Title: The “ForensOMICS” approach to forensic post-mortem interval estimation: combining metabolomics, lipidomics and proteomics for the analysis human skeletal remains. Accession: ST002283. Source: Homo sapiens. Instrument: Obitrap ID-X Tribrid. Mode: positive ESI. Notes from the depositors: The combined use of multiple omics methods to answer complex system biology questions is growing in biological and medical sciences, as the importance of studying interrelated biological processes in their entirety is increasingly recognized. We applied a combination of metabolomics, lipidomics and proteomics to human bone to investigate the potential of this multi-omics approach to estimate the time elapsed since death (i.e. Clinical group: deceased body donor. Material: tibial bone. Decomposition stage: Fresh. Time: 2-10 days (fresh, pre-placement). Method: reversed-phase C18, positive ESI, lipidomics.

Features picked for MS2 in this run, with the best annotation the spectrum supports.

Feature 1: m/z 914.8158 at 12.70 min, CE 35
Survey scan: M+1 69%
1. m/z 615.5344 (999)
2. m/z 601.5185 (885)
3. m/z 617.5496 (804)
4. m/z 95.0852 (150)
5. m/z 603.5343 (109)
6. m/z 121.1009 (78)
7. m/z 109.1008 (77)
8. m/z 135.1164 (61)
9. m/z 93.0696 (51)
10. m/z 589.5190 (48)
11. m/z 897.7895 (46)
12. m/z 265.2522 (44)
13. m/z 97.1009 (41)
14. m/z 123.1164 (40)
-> Level 3: TG 55:4 | C58H104O6 | [M+NH4]+. Only the total of carbons and double bonds is known.
Peak formulas, by exact mass: m/z 93.0696 C7H9+; m/z 95.0852 C7H11+; m/z 97.1009 C7H13+; m/z 109.1008 C8H13+; m/z 121.1009 C9H13+; m/z 123.1164 C9H15+; m/z 135.1164 C10H15+; m/z 265.2522 C18H33O+; m/z 589.5190 C38H69O4+; m/z 601.5185 C39H69O4+; m/z 603.5343 C39H71O4+; m/z 615.5344 C40H71O4+; m/z 617.5496 C40H73O4+; m/z 897.7895 C58H105O6+ (loss of NH3)

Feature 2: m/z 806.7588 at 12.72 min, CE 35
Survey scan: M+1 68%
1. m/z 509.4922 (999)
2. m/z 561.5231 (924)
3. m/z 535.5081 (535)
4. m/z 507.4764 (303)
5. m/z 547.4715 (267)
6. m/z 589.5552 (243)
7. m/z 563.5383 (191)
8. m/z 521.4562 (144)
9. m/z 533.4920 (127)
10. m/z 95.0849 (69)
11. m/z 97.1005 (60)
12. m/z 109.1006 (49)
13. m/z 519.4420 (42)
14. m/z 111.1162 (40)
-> Likely formula C51H96O5 ([M+NH4]+, ion C51H100NO5+). Likely class: Glycerolipids. (p = 0.95).
Peak formulas, by exact mass: m/z 95.0849 C7H11+; m/z 97.1005 C7H13+; m/z 109.1006 C8H13+; m/z 111.1162 C8H15+; m/z 507.4764 C33H63O3+; m/z 509.4922 C33H65O3+; m/z 521.4562 C33H61O4+; m/z 533.4920 C35H65O3+; m/z 535.5081 C35H67O3+; m/z 561.5231 C37H69O3+; m/z 563.5383 C37H71O3+; m/z 589.5552 C39H73O3+

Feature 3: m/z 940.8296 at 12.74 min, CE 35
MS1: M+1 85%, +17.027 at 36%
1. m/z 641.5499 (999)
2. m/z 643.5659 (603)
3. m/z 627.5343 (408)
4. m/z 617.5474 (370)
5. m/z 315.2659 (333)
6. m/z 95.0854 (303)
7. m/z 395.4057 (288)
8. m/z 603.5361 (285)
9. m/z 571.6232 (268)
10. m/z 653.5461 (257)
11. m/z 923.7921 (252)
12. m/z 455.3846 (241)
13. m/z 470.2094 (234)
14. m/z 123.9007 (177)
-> Composition C60H110NO6+; not identified further. Likely class: Glycerolipids. (p = 1.00).
Peak formulas, by exact mass: m/z 95.0854 C7H11+; m/z 617.5474 C40H73O4+; m/z 627.5343 C41H71O4+; m/z 641.5499 C42H73O4+; m/z 643.5659 C42H75O4+

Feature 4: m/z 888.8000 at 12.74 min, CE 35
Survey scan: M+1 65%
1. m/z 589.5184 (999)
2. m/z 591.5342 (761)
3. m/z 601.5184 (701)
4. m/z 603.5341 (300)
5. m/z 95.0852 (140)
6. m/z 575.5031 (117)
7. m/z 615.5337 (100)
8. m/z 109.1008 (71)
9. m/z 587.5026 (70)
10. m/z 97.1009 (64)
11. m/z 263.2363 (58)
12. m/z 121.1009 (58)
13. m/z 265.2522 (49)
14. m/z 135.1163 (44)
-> Level 3: TG 53:3 | C56H102O6 | [M+NH4]+. Sum composition; the individual chains are not resolved.
Peak formulas, by exact mass: m/z 95.0852 C7H11+; m/z 97.1009 C7H13+; m/z 109.1008 C8H13+; m/z 121.1009 C9H13+; m/z 135.1163 C10H15+; m/z 263.2363 C18H31O+; m/z 265.2522 C18H33O+; m/z 575.5031 C37H67O4+; m/z 587.5026 C38H67O4+; m/z 589.5184 C38H69O4+; m/z 591.5342 C38H71O4+; m/z 601.5184 C39H69O4+; m/z 603.5341 C39H71O4+; m/z 615.5337 C40H71O4+

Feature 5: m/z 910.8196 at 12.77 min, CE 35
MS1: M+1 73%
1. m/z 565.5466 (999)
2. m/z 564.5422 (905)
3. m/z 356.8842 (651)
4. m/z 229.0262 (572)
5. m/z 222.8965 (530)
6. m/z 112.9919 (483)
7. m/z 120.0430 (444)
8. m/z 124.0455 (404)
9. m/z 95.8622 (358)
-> Not annotated.

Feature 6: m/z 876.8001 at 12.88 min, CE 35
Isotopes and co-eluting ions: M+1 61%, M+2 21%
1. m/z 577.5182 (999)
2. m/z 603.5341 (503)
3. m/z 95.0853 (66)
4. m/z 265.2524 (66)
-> Lipid: TG 52:2 (C55H102O6, [M+NH4]+). Only the total of carbons and double bonds is known.
Peak formulas, by exact mass: m/z 95.0853 C7H11+; m/z 265.2524 C18H33O+; m/z 577.5182 C37H69O4+; m/z 603.5341 C39H71O4+

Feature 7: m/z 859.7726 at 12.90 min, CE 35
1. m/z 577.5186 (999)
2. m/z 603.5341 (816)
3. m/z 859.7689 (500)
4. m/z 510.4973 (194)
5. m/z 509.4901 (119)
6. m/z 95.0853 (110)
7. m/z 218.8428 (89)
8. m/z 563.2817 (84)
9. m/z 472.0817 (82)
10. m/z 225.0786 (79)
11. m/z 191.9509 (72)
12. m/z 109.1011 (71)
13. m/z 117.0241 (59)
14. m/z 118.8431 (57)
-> Best ion formula, uncertain: C55H103O6+.
Peak formulas, by exact mass: m/z 95.0853 C7H11+; m/z 109.1011 C8H13+; m/z 509.4901 C33H65O3+; m/z 577.5186 C37H69O4+; m/z 603.5341 C39H71O4+; m/z 859.7689 C55H103O6+ precursor

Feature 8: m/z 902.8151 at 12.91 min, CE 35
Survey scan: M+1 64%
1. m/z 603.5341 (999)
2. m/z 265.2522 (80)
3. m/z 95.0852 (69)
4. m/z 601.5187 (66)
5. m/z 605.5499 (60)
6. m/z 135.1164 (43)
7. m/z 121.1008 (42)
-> triacylglycerol; TG 54:3; C57H104O6; [M+NH4]+. Sum composition; the individual chains are not resolved.
Peak formulas, by exact mass: m/z 95.0852 C7H11+; m/z 121.1008 C9H13+; m/z 135.1164 C10H15+; m/z 265.2522 C18H33O+; m/z 601.5187 C39H69O4+; m/z 603.5341 C39H71O4+; m/z 605.5499 C39H73O4+

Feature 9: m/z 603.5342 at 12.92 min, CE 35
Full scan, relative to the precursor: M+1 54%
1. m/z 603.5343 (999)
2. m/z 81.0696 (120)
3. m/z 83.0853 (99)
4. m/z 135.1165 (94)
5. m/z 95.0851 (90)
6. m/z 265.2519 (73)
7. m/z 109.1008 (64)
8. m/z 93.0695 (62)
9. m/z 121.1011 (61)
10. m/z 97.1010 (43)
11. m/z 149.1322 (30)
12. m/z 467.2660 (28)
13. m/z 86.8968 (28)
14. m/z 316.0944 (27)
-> Likely formula C39H72O5 ([M+H-H2O]+, ion C39H71O4+). (p = 0.93).
Peak formulas, by exact mass: m/z 81.0696 C6H9+; m/z 83.0853 C6H11+; m/z 93.0695 C7H9+; m/z 95.0851 C7H11+; m/z 97.1010 C7H13+; m/z 109.1008 C8H13+; m/z 121.1011 C9H13+; m/z 135.1165 C10H15+; m/z 149.1322 C11H17+; m/z 265.2519 C18H33O+; m/z 603.5343 C39H71O4+ precursor

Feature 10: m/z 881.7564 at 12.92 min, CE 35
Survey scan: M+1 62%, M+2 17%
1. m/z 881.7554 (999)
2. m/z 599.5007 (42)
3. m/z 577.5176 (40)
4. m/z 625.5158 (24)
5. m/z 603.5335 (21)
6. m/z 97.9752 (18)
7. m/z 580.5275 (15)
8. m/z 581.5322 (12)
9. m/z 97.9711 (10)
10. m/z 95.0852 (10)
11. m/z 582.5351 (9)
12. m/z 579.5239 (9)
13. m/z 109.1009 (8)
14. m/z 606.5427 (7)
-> Likely formula C55H102O6 ([M+Na]+, ion C55H102NaO6+). Likely class: Glycerolipids. (p = 0.92).
Peak formulas, by exact mass: m/z 95.0852 C7H11+; m/z 109.1009 C8H13+; m/z 577.5176 C37H69O4+; m/z 603.5335 C39H71O4+; m/z 625.5158 C39H70NaO4+; m/z 881.7554 C55H102NaO6+ precursor

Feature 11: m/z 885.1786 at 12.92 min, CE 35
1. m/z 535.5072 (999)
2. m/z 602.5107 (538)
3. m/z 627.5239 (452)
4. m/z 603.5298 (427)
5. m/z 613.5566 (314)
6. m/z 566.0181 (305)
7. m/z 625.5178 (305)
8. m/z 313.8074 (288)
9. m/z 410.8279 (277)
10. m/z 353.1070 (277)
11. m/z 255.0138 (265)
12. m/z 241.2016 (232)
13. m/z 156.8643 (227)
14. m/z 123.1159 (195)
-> Unassigned.

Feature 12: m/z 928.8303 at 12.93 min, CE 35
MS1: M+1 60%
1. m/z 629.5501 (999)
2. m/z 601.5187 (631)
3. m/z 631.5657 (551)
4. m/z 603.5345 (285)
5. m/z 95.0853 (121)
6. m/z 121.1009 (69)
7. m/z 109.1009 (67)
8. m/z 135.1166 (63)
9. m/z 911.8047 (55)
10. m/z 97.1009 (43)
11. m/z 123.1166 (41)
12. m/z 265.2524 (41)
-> triacylglycerol; TG 56:4; C59H106O6; [M+NH4]+.
Peak formulas, by exact mass: m/z 95.0853 C7H11+; m/z 97.1009 C7H13+; m/z 109.1009 C8H13+; m/z 121.1009 C9H13+; m/z 123.1166 C9H15+; m/z 135.1166 C10H15+; m/z 265.2524 C18H33O+; m/z 601.5187 C39H69O4+; m/z 603.5345 C39H71O4+; m/z 629.5501 C41H73O4+; m/z 631.5657 C41H75O4+; m/z 911.8047 C59H107O6+ (loss of NH3)

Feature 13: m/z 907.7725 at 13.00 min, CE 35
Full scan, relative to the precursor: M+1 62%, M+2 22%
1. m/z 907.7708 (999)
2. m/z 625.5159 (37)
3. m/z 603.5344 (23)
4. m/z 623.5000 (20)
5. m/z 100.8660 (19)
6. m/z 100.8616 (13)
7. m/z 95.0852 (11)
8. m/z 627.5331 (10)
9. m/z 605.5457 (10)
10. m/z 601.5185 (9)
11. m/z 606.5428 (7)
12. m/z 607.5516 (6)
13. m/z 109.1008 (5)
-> Best ion formula, uncertain: C57H104NaO6+.
Peak formulas, by exact mass: m/z 95.0852 C7H11+; m/z 109.1008 C8H13+; m/z 601.5185 C39H69O4+; m/z 603.5344 C39H71O4+; m/z 605.5457 C37H74NaO4+; m/z 623.5000 C39H68NaO4+; m/z 907.7708 C57H104NaO6+ precursor

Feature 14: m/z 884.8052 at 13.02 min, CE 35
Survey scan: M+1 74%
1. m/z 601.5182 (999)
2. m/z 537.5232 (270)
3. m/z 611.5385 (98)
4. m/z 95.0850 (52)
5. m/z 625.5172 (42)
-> Likely formula C57H102O5 ([M+NH4]+, ion C57H106NO5+). (p = 0.93).
Peak formulas, by exact mass: m/z 95.0850 C7H11+; m/z 537.5232 C35H69O3+; m/z 601.5182 C39H69O4+; m/z 611.5385 C41H71O3+

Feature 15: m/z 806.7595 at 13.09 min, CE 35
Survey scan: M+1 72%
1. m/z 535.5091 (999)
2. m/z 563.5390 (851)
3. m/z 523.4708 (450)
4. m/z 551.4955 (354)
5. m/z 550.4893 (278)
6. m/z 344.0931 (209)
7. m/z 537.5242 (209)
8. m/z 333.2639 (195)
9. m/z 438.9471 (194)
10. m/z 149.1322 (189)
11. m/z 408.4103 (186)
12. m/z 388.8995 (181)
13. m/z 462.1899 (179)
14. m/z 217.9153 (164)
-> Best ion formula, uncertain: C51H100NO5+.
Peak formulas, by exact mass: m/z 149.1322 C11H17+; m/z 333.2639 C18H37O5+; m/z 523.4708 C33H63O4+; m/z 535.5091 C35H67O3+; m/z 537.5242 C35H69O3+; m/z 563.5390 C37H71O3+

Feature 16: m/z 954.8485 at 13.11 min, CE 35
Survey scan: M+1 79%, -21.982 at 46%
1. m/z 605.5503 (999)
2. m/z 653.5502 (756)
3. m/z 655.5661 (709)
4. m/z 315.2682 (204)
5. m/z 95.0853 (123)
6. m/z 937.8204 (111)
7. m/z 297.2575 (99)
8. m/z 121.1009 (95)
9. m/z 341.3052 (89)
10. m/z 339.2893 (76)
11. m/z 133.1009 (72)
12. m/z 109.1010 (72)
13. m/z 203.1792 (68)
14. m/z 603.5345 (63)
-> triacylglycerol; TG 58:5; C61H108O6; [M+NH4]+.
Peak formulas, by exact mass: m/z 95.0853 C7H11+; m/z 109.1010 C8H13+; m/z 121.1009 C9H13+; m/z 133.1009 C10H13+; m/z 203.1792 C15H23+; m/z 297.2575 C22H33+; m/z 315.2682 C22H35O+; m/z 339.2893 C21H39O3+; m/z 341.3052 C21H41O3+; m/z 603.5345 C39H71O4+; m/z 605.5503 C39H73O4+; m/z 653.5502 C43H73O4+; m/z 655.5661 C43H75O4+; m/z 937.8204 C61H109O6+ (loss of NH3)

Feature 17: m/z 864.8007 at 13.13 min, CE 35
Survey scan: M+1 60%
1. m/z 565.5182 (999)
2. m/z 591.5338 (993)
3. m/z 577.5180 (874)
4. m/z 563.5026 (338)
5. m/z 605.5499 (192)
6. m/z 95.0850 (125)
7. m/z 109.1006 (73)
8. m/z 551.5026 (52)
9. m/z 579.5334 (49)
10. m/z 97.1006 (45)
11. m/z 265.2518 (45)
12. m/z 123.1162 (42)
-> Level 3: TG 51:1 | C54H102O6 | [M+NH4]+. Only the total of carbons and double bonds is known.
Peak formulas, by exact mass: m/z 95.0850 C7H11+; m/z 97.1006 C7H13+; m/z 109.1006 C8H13+; m/z 123.1162 C9H15+; m/z 265.2518 C18H33O+; m/z 551.5026 C35H67O4+; m/z 563.5026 C36H67O4+; m/z 565.5182 C36H69O4+; m/z 577.5180 C37H69O4+; m/z 579.5334 C37H71O4+; m/z 591.5338 C38H71O4+; m/z 605.5499 C39H73O4+

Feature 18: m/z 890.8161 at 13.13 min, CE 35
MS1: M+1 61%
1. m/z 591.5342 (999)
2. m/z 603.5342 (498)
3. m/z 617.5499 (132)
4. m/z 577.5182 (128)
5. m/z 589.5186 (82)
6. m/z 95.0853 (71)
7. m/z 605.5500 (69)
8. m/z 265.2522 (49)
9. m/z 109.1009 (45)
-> triacylglycerol; TG 53:2; C56H104O6; [M+NH4]+. Sum composition; the individual chains are not resolved.
Peak formulas, by exact mass: m/z 95.0853 C7H11+; m/z 109.1009 C8H13+; m/z 265.2522 C18H33O+; m/z 577.5182 C37H69O4+; m/z 589.5186 C38H69O4+; m/z 591.5342 C38H71O4+; m/z 603.5342 C39H71O4+; m/z 605.5500 C39H73O4+; m/z 617.5499 C40H73O4+

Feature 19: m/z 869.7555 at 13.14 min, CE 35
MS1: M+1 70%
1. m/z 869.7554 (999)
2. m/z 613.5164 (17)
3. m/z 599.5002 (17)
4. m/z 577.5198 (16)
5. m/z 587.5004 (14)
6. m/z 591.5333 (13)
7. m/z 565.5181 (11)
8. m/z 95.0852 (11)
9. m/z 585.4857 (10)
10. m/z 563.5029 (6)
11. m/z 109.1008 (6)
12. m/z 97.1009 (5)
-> Likely formula C54H102O6 ([M+Na]+, ion C54H102NaO6+). Likely class: Glycerolipids. (p = 0.98).
Peak formulas, by exact mass: m/z 95.0852 C7H11+; m/z 97.1009 C7H13+; m/z 109.1008 C8H13+; m/z 563.5029 C36H67O4+; m/z 565.5181 C36H69O4+; m/z 585.4857 C36H66NaO4+; m/z 591.5333 C38H71O4+; m/z 599.5002 C37H68NaO4+; m/z 613.5164 C38H70NaO4+; m/z 869.7554 C54H102NaO6+ precursor

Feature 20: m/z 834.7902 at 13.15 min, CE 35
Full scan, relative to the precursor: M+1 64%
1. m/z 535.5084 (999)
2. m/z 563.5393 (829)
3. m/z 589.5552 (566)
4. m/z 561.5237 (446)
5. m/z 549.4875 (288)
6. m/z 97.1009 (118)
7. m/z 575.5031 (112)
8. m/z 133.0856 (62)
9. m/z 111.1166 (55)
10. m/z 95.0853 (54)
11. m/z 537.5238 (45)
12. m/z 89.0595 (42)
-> Likely formula C53H100O5 ([M+NH4]+, ion C53H104NO5+). Likely class: Glycerolipids. (p = 0.95).
Peak formulas, by exact mass: m/z 95.0853 C7H11+; m/z 97.1009 C7H13+; m/z 111.1166 C8H15+; m/z 535.5084 C35H67O3+; m/z 537.5238 C35H69O3+; m/z 549.4875 C35H65O4+; m/z 561.5237 C37H69O3+; m/z 563.5393 C37H71O3+; m/z 589.5552 C39H73O3+

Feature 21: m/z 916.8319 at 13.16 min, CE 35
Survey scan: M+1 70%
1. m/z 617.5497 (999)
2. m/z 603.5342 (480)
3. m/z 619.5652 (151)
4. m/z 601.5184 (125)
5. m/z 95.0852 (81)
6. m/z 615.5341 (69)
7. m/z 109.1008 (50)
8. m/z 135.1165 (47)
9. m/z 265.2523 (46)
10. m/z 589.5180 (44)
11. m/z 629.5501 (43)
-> Level 3: TG 55:3 | C58H106O6 | [M+NH4]+.
Peak formulas, by exact mass: m/z 95.0852 C7H11+; m/z 109.1008 C8H13+; m/z 135.1165 C10H15+; m/z 265.2523 C18H33O+; m/z 589.5180 C38H69O4+; m/z 601.5184 C39H69O4+; m/z 603.5342 C39H71O4+; m/z 615.5341 C40H71O4+; m/z 617.5497 C40H73O4+; m/z 619.5652 C40H75O4+; m/z 629.5501 C41H73O4+

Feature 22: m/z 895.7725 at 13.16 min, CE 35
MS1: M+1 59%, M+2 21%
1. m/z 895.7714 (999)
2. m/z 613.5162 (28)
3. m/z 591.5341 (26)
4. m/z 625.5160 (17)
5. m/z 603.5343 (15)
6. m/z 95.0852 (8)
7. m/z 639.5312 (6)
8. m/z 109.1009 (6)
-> Likely formula C56H104O6 ([M+Na]+, ion C56H104NaO6+). Likely class: Glycerolipids. (p = 0.99).
Peak formulas, by exact mass: m/z 95.0852 C7H11+; m/z 109.1009 C8H13+; m/z 591.5341 C38H71O4+; m/z 603.5343 C39H71O4+; m/z 625.5160 C39H70NaO4+; m/z 639.5312 C40H72NaO4+; m/z 895.7714 C56H104NaO6+ precursor

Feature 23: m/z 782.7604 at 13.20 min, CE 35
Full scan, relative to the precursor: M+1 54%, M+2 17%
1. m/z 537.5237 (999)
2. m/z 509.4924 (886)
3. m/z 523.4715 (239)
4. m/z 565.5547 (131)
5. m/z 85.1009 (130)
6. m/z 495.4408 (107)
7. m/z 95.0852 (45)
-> Likely formula C49H96O5 ([M+NH4]+, ion C49H100NO5+). (p = 0.96).
Peak formulas, by exact mass: m/z 85.1009 C6H13+; m/z 95.0852 C7H11+; m/z 509.4924 C33H65O3+; m/z 537.5237 C35H69O3+; m/z 565.5547 C37H73O3+

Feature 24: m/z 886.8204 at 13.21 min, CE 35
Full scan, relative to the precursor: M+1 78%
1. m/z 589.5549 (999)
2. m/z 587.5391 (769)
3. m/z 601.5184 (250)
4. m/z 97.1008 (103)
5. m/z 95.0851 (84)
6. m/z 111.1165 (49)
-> Best ion formula, uncertain: C57H108NO5+.
Peak formulas, by exact mass: m/z 95.0851 C7H11+; m/z 97.1008 C7H13+; m/z 111.1165 C8H15+; m/z 587.5391 C39H71O3+; m/z 589.5549 C39H73O3+; m/z 601.5184 C39H69O4+

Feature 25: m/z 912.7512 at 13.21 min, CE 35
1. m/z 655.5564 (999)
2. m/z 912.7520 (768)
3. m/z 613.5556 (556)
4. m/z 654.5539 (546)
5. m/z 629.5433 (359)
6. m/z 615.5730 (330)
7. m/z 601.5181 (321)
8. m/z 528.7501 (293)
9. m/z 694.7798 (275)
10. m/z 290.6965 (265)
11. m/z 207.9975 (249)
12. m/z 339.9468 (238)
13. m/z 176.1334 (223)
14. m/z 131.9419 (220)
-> Not annotated.

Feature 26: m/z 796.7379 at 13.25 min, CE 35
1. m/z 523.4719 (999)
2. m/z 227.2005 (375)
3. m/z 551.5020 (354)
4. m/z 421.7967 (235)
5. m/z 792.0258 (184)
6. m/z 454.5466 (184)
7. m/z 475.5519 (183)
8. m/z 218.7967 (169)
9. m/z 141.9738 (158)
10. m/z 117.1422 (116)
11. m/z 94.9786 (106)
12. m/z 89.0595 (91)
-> triacylglycerol; TG 46:0; C49H94O6; [M+NH4]+. Only the total of carbons and double bonds is known.
Peak formulas, by exact mass: m/z 227.2005 C14H27O2+; m/z 523.4719 C33H63O4+; m/z 551.5020 C35H67O4+

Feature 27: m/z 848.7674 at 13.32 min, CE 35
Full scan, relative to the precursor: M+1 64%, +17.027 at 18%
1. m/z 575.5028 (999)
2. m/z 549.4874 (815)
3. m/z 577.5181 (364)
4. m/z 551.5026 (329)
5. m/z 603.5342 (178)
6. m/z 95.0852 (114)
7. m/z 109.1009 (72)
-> Level 3: TG 50:2 | C53H98O6 | [M+NH4]+.
Peak formulas, by exact mass: m/z 95.0852 C7H11+; m/z 109.1009 C8H13+; m/z 549.4874 C35H65O4+; m/z 551.5026 C35H67O4+; m/z 575.5028 C37H67O4+; m/z 577.5181 C37H69O4+; m/z 603.5342 C39H71O4+

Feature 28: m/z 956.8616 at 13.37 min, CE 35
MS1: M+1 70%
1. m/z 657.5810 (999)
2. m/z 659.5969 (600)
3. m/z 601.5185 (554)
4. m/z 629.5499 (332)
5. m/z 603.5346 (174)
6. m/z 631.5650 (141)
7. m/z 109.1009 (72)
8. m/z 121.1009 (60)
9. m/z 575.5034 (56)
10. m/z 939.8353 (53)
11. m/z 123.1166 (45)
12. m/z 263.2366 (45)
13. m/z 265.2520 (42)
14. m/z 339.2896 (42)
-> triacylglycerol; TG 58:4; C61H110O6; [M+NH4]+.
Peak formulas, by exact mass: m/z 109.1009 C8H13+; m/z 121.1009 C9H13+; m/z 123.1166 C9H15+; m/z 263.2366 C18H31O+; m/z 265.2520 C18H33O+; m/z 339.2896 C21H39O3+; m/z 575.5034 C37H67O4+; m/z 601.5185 C39H69O4+; m/z 603.5346 C39H71O4+; m/z 629.5499 C41H73O4+; m/z 631.5650 C41H75O4+; m/z 657.5810 C43H77O4+; m/z 659.5969 C43H79O4+; m/z 939.8353 C61H111O6+ (loss of NH3)

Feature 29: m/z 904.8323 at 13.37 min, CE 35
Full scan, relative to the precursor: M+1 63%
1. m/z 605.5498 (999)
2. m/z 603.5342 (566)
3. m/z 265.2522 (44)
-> triacylglycerol; TG 54:2; C57H106O6; [M+NH4]+.
Peak formulas, by exact mass: m/z 265.2522 C18H33O+; m/z 603.5342 C39H71O4+; m/z 605.5498 C39H73O4+

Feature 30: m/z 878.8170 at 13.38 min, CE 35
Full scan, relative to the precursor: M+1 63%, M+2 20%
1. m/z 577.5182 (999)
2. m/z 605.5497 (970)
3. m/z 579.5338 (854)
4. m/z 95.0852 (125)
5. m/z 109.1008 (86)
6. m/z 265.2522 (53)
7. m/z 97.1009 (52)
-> Lipid: TG 52:1 (C55H104O6, [M+NH4]+). Only the total of carbons and double bonds is known.
Peak formulas, by exact mass: m/z 95.0852 C7H11+; m/z 97.1009 C7H13+; m/z 109.1008 C8H13+; m/z 265.2522 C18H33O+; m/z 577.5182 C37H69O4+; m/z 579.5338 C37H71O4+; m/z 605.5497 C39H73O4+
